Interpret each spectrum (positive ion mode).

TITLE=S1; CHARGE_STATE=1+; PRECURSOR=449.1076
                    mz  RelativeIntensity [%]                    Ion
               92.0245                      4
               92.0305                      5
              287.0548                    100 C15H11O6+ loss of C6H10O5
              317.0660                     10 C16H13O7+ loss of C5H8O4
              449.1074                     40            precursor
$$$$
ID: Composition C21H21O11+; not identified further. Confidence 1.00.

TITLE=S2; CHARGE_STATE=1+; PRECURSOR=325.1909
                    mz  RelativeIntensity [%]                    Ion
               82.0655                      1               C5H8N+
               92.0263                      1
               95.0856                      1               C7H11+
              110.0965                      1              C7H12N+
              138.1276                     10 C9H16N+ loss of C11H9NO2
              160.0750                      1 C10H10NO+ loss of C10H15NO
              174.0910                      1 C11H12NO+ loss of C9H13NO
              307.1790                      1
              325.1906                    100            precursor
$$$$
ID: Composition C20H25N2O2+; not identified further. Class: Quinolines and derivatives. Confidence 1.00.

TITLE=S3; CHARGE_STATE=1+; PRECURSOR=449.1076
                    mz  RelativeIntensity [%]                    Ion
              287.0547                    100 C15H11O6+ loss of C6H10O5
              317.0649                      3
              449.1073                     31            precursor
$$$$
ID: Composition C21H21O11+; not identified further. Class: Flavonoids. Confidence 0.98.

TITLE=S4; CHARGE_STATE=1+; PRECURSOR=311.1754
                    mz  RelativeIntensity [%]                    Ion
               79.0216                      2
              110.0964                      4              C7H12N+
              136.1122                     18 C9H14N+ loss of C10H9NO2
              144.0805                      2 C10H10N+ loss of C9H13NO2
              257.1281                      3 C15H17N2O2+ loss of C4H6
              293.1646                      5 C19H21N2O+ loss of H2O
              311.1752                    100            precursor
$$$$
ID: Composition C19H23N2O2+; not identified further. Confidence 0.99.

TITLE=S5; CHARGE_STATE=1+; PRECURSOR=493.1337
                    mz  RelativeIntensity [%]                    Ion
               92.0287                      7
              315.0489                      9
              331.0811                    100 C17H15O7+ loss of C6H10O5
              493.1373                     10            precursor
$$$$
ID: Composition C23H25O12+; not identified further. Confidence 1.00.

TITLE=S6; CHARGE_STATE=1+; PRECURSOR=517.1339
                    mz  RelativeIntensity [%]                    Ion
              117.0334                      2
              135.0440                      7              C8H7O2+
              145.0284                      8              C9H5O2+
              163.0390                    100              C9H7O3+
              499.1233                      5 C25H23O11+ loss of H2O
$$$$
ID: Composition C25H25O12+; not identified further. Class: Organooxygen compounds. Confidence 1.00.

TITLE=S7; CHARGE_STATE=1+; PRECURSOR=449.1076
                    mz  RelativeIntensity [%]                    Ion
              287.0549                    100 C15H11O6+ loss of C6H10O5
              317.0663                      4 C16H13O7+ loss of C5H8O4
              449.1079                     32            precursor
$$$$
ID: Composition C21H21O11+; not identified further. Confidence 1.00.

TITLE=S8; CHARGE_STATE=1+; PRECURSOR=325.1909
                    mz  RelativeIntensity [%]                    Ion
               82.0655                      1               C5H8N+
               92.0267                      1
               95.0856                      1               C7H11+
              110.0965                      1              C7H12N+
              138.1277                      8 C9H16N+ loss of C11H9NO2
              160.0757                      1 C10H10NO+ loss of C10H15NO
              174.0917                      1 C11H12NO+ loss of C9H13NO
              187.0009                      1
              307.1808                      1 C20H23N2O+ loss of H2O
              325.1906                    100            precursor
$$$$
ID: Composition C20H25N2O2+; not identified further. Class: Quinolines and derivatives. Confidence 1.00.

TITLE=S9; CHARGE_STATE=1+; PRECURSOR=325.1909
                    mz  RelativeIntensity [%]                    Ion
               92.0282                      1
              108.0807                      1              C7H10N+
              110.0962                      1              C7H12N+
              152.1068                      1 C9H14NO+ loss of C11H11NO
              174.0912                      1 C11H12NO+ loss of C9H13NO
              253.1336                      1 C16H17N2O+ loss of C4H8O
              325.1908                    100            precursor
$$$$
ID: Composition C20H25N2O2+; not identified further. Confidence 1.00.

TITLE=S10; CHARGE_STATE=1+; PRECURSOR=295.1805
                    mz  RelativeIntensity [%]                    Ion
              110.0963                      1 C7H12N+ loss of C12H11NO
              122.0963                      4 C8H12N+ loss of C11H11NO
              130.0649                      1 C9H8N+ loss of C10H15NO
              132.0804                      1 C9H10N+ loss of C10H13NO
              138.1281                      1 C9H16N+ loss of C10H7NO
              144.0806                     10 C10H10N+ loss of C9H13NO
              152.1067                      2 C9H14NO+ loss of C10H9N
              158.0600                      2 C10H8NO+ loss of C9H15N
              164.1068                      1 C10H14NO+ loss of C9H9N
              252.1375                      1 C17H18NO+ loss of C2H5N
              277.1692                      2 C19H21N2+ loss of H2O
              295.1801                    100            precursor
$$$$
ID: Composition C19H23N2O+; not identified further. Possibly formed in the source. Confidence 1.00.

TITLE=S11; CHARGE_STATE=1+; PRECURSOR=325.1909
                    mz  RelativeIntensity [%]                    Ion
               82.0653                      1               C5H8N+
              110.0962                      2              C7H12N+
              138.1275                      8 C9H16N+ loss of C11H9NO2
              160.0754                      2 C10H10NO+ loss of C10H15NO
              174.0905                      1 C11H12NO+ loss of C9H13NO
              187.0014                      1
              307.1801                      1 C20H23N2O+ loss of H2O
              325.1900                    100            precursor
$$$$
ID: Composition C20H25N2O2+; not identified further. Class: Quinolines and derivatives. Confidence 1.00.

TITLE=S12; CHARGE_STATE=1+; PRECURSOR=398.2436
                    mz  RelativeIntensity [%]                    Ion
              108.0810                      4
              134.0966                      9              C9H12N+
              145.0285                     18              C9H5O2+
              177.0547                    100             C10H9O3+
              246.1131                      5 C14H16NO3+ loss of C9H16N2
              303.1691                      4
              398.2437                     21            precursor
$$$$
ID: Likely formula C23H31N3O3 ([M+H]+, ion C23H32N3O3+). Confidence 0.71.

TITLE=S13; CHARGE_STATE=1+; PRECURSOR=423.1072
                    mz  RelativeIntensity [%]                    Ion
              259.0603                      9 C14H11O5+ loss of C9H8O3
              271.0599                    100 C15H11O5+ loss of C8H8O3
              301.0715                      3
              423.1068                     46            precursor
$$$$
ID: Likely formula C23H18O8 ([M+H]+, ion C23H19O8+). Confidence 0.93.

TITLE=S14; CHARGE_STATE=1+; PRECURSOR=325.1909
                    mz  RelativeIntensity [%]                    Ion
              108.0806                      1              C7H10N+
              110.0966                      1              C7H12N+
              130.0648                      1 C9H8N+ loss of C11H17NO2
              152.1070                      1 C9H14NO+ loss of C11H11NO
              160.0754                      1 C10H10NO+ loss of C10H15NO
              174.0914                      1 C11H12NO+ loss of C9H13NO
              253.1332                      1 C16H17N2O+ loss of C4H8O
              279.1497                      1 C18H19N2O+ loss of C2H6O
              325.1908                    100            precursor
$$$$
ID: Composition C20H25N2O2+; not identified further. Confidence 1.00.

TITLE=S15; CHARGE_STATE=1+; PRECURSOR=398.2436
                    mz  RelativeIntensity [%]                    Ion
               92.0277                     18
              145.0281                     15              C9H5O2+
              177.0544                    100             C10H9O3+
              398.2426                     25            precursor
$$$$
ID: Composition C23H32N3O3+; not identified further. Confidence 0.96.

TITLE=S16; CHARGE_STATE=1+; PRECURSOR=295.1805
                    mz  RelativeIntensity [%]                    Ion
               82.0656                      1               C5H8N+
               92.0275                      1
              110.0961                      1 C7H12N+ loss of C12H11NO
              138.1277                      2 C9H16N+ loss of C10H7NO
              195.0914                      1 C13H11N2+ loss of C6H12O
              295.1803                    100            precursor
$$$$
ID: Composition C19H23N2O+; not identified further. Possibly formed in the source. Confidence 1.00.

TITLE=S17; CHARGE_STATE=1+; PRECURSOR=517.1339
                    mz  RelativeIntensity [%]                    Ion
              117.0334                      2
              135.0439                      8              C8H7O2+
              145.0284                     10              C9H5O2+
              163.0389                    100              C9H7O3+
              499.1226                      4 C25H23O11+ loss of H2O
$$$$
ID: Composition C25H25O12+; not identified further. Class: Organooxygen compounds. Confidence 1.00.

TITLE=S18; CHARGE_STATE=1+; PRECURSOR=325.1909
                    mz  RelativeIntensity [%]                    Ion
              108.0809                      1              C7H10N+
              110.0965                      1              C7H12N+
              138.1275                      1 C9H16N+ loss of C11H9NO2
              152.1072                      1 C9H14NO+ loss of C11H11NO
              160.0755                      1 C10H10NO+ loss of C10H15NO
              174.0911                      1 C11H12NO+ loss of C9H13NO
              187.0022                      1
              253.1324                      1
              307.1801                      1 C20H23N2O+ loss of H2O
              325.1905                    100            precursor
$$$$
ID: Composition C20H25N2O2+; not identified further. Confidence 1.00.

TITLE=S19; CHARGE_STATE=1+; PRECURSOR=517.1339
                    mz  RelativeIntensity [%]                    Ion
              117.0333                      2
              135.0439                      8              C8H7O2+
              145.0283                      9              C9H5O2+
              163.0388                    100              C9H7O3+
              499.1219                      5 C25H23O11+ loss of H2O
$$$$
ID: Composition C25H25O12+; not identified further. Class: Organooxygen compounds. Confidence 1.00.

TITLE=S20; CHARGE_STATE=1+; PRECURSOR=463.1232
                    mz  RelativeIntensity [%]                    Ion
               92.0289                      2
              286.0467                     32           C15H10O6+•
              301.0704                    100 C16H13O6+ loss of C6H10O5
              463.1225                      3            precursor
$$$$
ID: Composition C22H23O11+; not identified further. Class: Flavonoids. Confidence 1.00.

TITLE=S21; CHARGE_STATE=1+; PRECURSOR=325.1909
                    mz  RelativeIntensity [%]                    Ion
               92.0266                      1              C6H4O+•
              108.0810                      1              C7H10N+
              110.0963                      1              C7H12N+
              152.1071                      1 C9H14NO+ loss of C11H11NO
              174.0914                      1 C11H12NO+ loss of C9H13NO
              253.1330                      1 C16H17N2O+ loss of C4H8O
              279.1496                      1 C18H19N2O+ loss of C2H6O
              325.1909                    100            precursor
$$$$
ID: Composition C20H25N2O2+; not identified further. Confidence 1.00.

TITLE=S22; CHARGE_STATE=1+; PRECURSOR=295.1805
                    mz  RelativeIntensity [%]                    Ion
               82.0656                      1               C5H8N+
               92.0285                      1
              110.0965                      1 C7H12N+ loss of C12H11NO
              138.1278                      2 C9H16N+ loss of C10H7NO
              195.0912                      1 C13H11N2+ loss of C6H12O
              295.1803                    100            precursor
$$$$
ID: Composition C19H23N2O+; not identified further. Possibly formed in the source. Confidence 1.00.

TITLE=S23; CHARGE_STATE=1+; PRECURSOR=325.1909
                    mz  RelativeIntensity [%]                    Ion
               82.0655                      1               C5H8N+
              108.0806                      1              C7H10N+
              110.0963                      1              C7H12N+
              122.0964                      1              C8H12N+
              152.1069                      1 C9H14NO+ loss of C11H11NO
              160.0751                      1 C10H10NO+ loss of C10H15NO
              172.0757                      1 C11H10NO+ loss of C9H15NO
              174.0913                      5 C11H12NO+ loss of C9H13NO
              188.0708                      1 C11H10NO2+ loss of C9H15N
              253.1330                      1 C16H17N2O+ loss of C4H8O
              307.1804                      1 C20H23N2O+ loss of H2O
              325.1907                    100            precursor
$$$$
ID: Composition C20H25N2O2+; not identified further. Confidence 1.00.

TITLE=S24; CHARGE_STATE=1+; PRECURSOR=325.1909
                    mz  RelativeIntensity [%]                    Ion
               82.0655                      1               C5H8N+
               95.0856                      1               C7H11+
              110.0962                      1              C7H12N+
              138.1277                      9 C9H16N+ loss of C11H9NO2
              160.0753                      2 C10H10NO+ loss of C10H15NO
              172.0757                      1 C11H10NO+ loss of C9H15NO
              174.0914                      1 C11H12NO+ loss of C9H13NO
              307.1798                      1 C20H23N2O+ loss of H2O
              325.1906                    100            precursor
$$$$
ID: Composition C20H25N2O2+; not identified further. Class: Quinolines and derivatives. Confidence 1.00.

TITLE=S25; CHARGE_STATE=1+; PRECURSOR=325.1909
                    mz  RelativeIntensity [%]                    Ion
               92.0280                      1
              108.0807                      1              C7H10N+
              110.0964                      1              C7H12N+
              152.1067                      1 C9H14NO+ loss of C11H11NO
              160.0755                      1 C10H10NO+ loss of C10H15NO
              174.0910                      1 C11H12NO+ loss of C9H13NO
              253.1333                      1 C16H17N2O+ loss of C4H8O
              325.1907                    100            precursor
$$$$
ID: Composition C20H25N2O2+; not identified further. Confidence 1.00.

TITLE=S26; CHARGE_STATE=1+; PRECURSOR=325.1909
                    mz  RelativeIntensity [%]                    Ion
               92.0285                      1
              110.0965                      3              C7H12N+
              122.0962                      7              C8H12N+
              138.1279                      1
              152.1070                      2 C9H14NO+ loss of C11H11NO
              160.0757                      3 C10H10NO+ loss of C10H15NO
              162.0912                      2
              164.1073                      2 C10H14NO+ loss of C10H11NO
              174.0912                     40 C11H12NO+ loss of C9H13NO
              187.0012                      2
              188.0705                      8 C11H10NO2+ loss of C9H15N
              282.1487                      3 C18H20NO2+ loss of C2H5N
              307.1803                      4 C20H23N2O+ loss of H2O
              325.1907                    100            precursor
$$$$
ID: Composition C20H25N2O2+; not identified further. Confidence 1.00.

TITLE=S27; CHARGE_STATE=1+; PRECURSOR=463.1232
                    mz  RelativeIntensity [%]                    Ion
               92.0287                      4
              286.0472                     30           C15H10O6+•
              301.0706                    100 C16H13O6+ loss of C6H10O5
              463.1227                      4            precursor
$$$$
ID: Composition C22H23O11+; not identified further. Class: Flavonoids. Confidence 1.00.

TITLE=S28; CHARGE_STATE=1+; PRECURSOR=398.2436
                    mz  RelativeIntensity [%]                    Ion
               92.0299                      5
              108.0803                      3
              134.0965                      9              C9H12N+
              145.0282                     14              C9H5O2+
              177.0543                    100             C10H9O3+
              246.1116                      5 C14H16NO3+ loss of C9H16N2
              303.1694                      5 C17H23N2O3+ loss of C6H9N
              398.2434                     25            precursor
$$$$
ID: Likely formula C23H31N3O3 ([M+H]+, ion C23H32N3O3+). Confidence 0.71.

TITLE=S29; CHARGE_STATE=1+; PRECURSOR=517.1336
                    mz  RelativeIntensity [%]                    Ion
              135.0437                     10              C8H7O2+
              145.0285                      8              C9H5O2+
              163.0387                    100              C9H7O3+
              499.1227                      8 C25H23O11+ loss of H2O
$$$$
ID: Isochlorogenic acid A, O=C(C=Cc1ccc(O)c(O)c1)OC1CC(O)(C(=O)O)CC(OC(=O)C=Cc2ccc(O)c(O)c2)C1O or a close isomer (C25H24O12, [M+H]+). Confidence 0.95.
Ranked candidates for C25H24O12 [M+H]+: 0.42 Isochlorogenic acid A, O=C(C=Cc1ccc(O)c(O)c1)OC1CC(O)(C(=O)O)CC(OC(=O)C=Cc2ccc(O)c(O)c2)C1O; 0.17 3,4-di-O-caffeoylquinic acid, O=C(C=Cc1ccc(O)c(O)c1)OC1CC(O)(C(=O)O)CC(O)C1OC(=O)C=Cc1ccc(O)c(O)c1; 0.13 Cynarin, O=C(C=Cc1ccc(O)c(O)c1)OC1CC(OC(=O)C=Cc2ccc(O)c(O)c2)(C(=O)O)CC(O)C1O; 0.06 1,4-Dicaffeoylquinic acid, O=C(C=Cc1ccc(O)c(O)c1)OC1C(O)CC(OC(=O)C=Cc2ccc(O)c(O)c2)(C(=O)O)CC1O; 0.22 something else
